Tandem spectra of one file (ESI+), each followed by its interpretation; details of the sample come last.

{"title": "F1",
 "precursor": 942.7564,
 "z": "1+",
 "peaks": [[287.2366, 1, "C20H31O+"], [311.2579, 2, "C19H35O3+"], [521.4565, 3, "C33H61O4+"], [543.4404, 1, "C35H59O4+"], [545.4561, 1, "C35H61O4+"], [571.4716, 2, "C37H63O4+"], [573.4884, 1, "C37H65O4+"], [575.5043, 4, "C37H67O4+"], [595.4722, 1, "C39H63O4+"], [597.4880, 10, "C39H65O4+"], [599.5061, 2, "C39H67O4+"], [601.5205, 1, "C39H69O4+"], [603.5331, 2], [621.4879, 11, "C41H65O4+"], [623.5040, 2, "C41H67O4+"], [645.4891, 1, "C43H65O4+"], [671.5031, 2, "C45H67O4+"], [825.6949, 1], [842.7252, 15, "C53H96NO6+ (loss of C8H4)"], [925.7303, 4, "C61H97O6+ (loss of NH3)"], [939.7686, 1], [942.7582, 100, "C61H100NO6+ (precursor)"]]}
Result: Composition C61H100NO6+; not identified further. Estimated probability 0.92. RT 588 s.

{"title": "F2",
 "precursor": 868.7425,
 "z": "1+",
 "peaks": [[203.1798, 1], [243.2110, 1, "C18H27+"], [261.2211, 1, "C18H29O+"], [269.2271, 1, "C20H29+"], [287.2377, 2, "C20H31O+"], [311.2585, 2, "C19H35O3+"], [337.2750, 1, "C21H37O3+"], [429.3742, 1, "C29H49O2+"], [547.4734, 20, "C35H63O4+"], [569.4579, 2, "C37H61O4+"], [571.4741, 10, "C37H63O4+"], [573.4890, 15, "C37H65O4+"], [575.5036, 4, "C37H67O4+"], [595.4734, 2, "C39H63O4+"], [597.4894, 16, "C39H65O4+"], [599.5046, 4, "C39H67O4+"], [601.5213, 3, "C39H69O4+"], [623.5051, 1, "C41H67O4+"], [833.7034, 2, "C55H93O5+ (loss of H2O + NH3)"], [851.7163, 14, "C55H95O6+ (loss of NH3)"], [865.9895, 2], [868.7414, 100, "C55H98NO6+ (precursor)"]]}
Result: [M+NH4]+ of TG 52:6, C55H94O6 (rule-based lipid annotation). RT 589 s.

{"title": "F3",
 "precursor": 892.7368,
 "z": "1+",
 "peaks": [[287.2380, 1, "C20H31O+"], [339.2900, 2, "C21H39O3+"], [545.4590, 1, "C35H61O4+"], [547.4727, 5, "C35H63O4+"], [571.4718, 12, "C37H63O4+"], [573.4877, 1, "C37H65O4+"], [575.5072, 1, "C37H67O4+"], [577.5190, 2, "C37H69O4+"], [593.4568, 3, "C39H61O4+"], [595.4708, 1], [601.5198, 4, "C39H69O4+"], [603.5340, 1, "C39H71O4+"], [619.5320, 1, "C39H71O5+"], [621.4891, 1, "C41H65O4+"], [623.5040, 2, "C41H67O4+"], [625.5190, 6, "C41H69O4+"], [647.5080, 1, "C43H67O4+"], [873.6948, 11], [875.7137, 9, "C57H95O6+ (loss of NH3)"], [883.6533, 1], [883.7512, 11], [892.7423, 100, "C57H98NO6+ (precursor)"]]}
Result: Level 3: TG 54:8 | C57H94O6 | [M+NH4]+. Only the total of carbons and double bonds is known. RT 589 s.

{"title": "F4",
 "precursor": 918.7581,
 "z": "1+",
 "peaks": [[311.2569, 2], [571.4721, 2], [573.4882, 12, "C37H65O4+"], [575.5022, 2], [595.4718, 2], [597.4885, 13, "C39H65O4+"], [599.5020, 1], [603.5363, 1], [619.4709, 2], [621.4871, 2], [623.5035, 2], [645.4855, 2], [647.5029, 4, "C43H67O4+"], [899.7128, 60], [901.7316, 6, "C59H97O6+ (loss of NH3)"], [918.7564, 100, "C59H100NO6+ (precursor)"]]}
Result: triacylglycerol; TG 56:9; C59H96O6; [M+NH4]+. RT 592 s.

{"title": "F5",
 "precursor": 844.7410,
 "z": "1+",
 "peaks": [[237.2216, 2], [263.2377, 5, "C18H31O+"], [311.2594, 2], [337.2745, 2], [545.4575, 18, "C35H61O4+"], [547.4716, 91, "C35H63O4+"], [549.4887, 8, "C35H65O4+"], [571.4735, 8, "C37H63O4+"], [573.4871, 93, "C37H65O4+"], [575.5041, 13, "C37H67O4+"], [599.5038, 52, "C39H67O4+"], [601.5194, 13, "C39H69O4+"], [809.7042, 5, "C53H93O5+ (loss of H2O + NH3)"], [827.7142, 40, "C53H95O6+ (loss of NH3)"], [842.0695, 4], [844.7397, 100, "C53H98NO6+ (precursor)"]]}
Result: Level 3: TG 50:4 | C53H94O6 | [M+NH4]+. RT 594 s.

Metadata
Species: Mus musculus
Sample: material: plasma; time: 10.4 months of age; treatment: control diet (maternal); method: QTOF positive mode
Project: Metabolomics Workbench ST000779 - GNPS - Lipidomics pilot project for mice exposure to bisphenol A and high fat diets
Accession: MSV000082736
